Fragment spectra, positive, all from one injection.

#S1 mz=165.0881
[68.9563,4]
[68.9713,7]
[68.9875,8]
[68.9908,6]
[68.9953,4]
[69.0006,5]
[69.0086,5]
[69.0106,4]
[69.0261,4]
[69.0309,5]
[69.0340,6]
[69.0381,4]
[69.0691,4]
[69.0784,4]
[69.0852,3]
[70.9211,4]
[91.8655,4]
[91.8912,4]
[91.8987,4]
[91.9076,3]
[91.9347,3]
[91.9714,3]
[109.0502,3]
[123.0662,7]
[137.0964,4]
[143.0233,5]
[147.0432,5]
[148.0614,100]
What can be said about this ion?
C6H9N6+; most likely C6H8N6 as [M+H]+. No structure assigned. (p = 0.98). Observed at 282 s.
Ranked candidates for C6H8N6 [M+H]+: 9-methylpurine-2,6-diamine, Cn1cnc2c(N)nc(N)nc21: 0.20; other: 0.80
Assigned peaks: 148.0614 C6H6N5+ (loss of NH3); 123.0662 C5H7N4+ (loss of CH2N2)

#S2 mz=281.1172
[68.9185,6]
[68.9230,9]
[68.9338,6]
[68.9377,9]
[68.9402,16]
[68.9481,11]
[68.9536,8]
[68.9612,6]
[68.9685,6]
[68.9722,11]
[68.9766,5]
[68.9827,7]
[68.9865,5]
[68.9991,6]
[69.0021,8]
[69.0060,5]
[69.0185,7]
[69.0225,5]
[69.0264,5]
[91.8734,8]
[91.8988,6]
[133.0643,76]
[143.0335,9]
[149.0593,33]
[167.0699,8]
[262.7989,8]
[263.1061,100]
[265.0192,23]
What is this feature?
The ion is C18H17O3+. (p = 1.00). Observed at 409 s.
Assigned peaks: 263.1061 C18H15O2+ (loss of H2O); 167.0699 C9H11O3+; 149.0593 C9H9O2+; 133.0643 C9H9O+

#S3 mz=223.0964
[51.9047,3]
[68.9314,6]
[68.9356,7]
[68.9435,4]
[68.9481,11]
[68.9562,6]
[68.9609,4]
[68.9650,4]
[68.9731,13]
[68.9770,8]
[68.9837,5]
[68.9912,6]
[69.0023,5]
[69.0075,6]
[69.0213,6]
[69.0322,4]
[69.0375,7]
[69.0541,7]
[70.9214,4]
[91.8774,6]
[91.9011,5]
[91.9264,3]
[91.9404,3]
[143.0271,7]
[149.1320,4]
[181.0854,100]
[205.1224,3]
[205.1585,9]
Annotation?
The ion is C12H15O4+. (p = 0.95). Observed at 440 s.
Assigned peaks: 181.0854 C10H13O3+ (loss of C2H2O)

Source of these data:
Organism: Homo sapiens
Mass spectrometer: LTQ Orbitrap
Study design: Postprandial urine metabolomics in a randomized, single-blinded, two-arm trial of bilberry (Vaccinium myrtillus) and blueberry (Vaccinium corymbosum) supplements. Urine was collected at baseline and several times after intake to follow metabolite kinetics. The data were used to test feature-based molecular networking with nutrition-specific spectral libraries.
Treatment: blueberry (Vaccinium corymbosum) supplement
Time: 240 min
Material: urine
Method: positive ionization, DDA, LTQ Orbitrap
Dataset: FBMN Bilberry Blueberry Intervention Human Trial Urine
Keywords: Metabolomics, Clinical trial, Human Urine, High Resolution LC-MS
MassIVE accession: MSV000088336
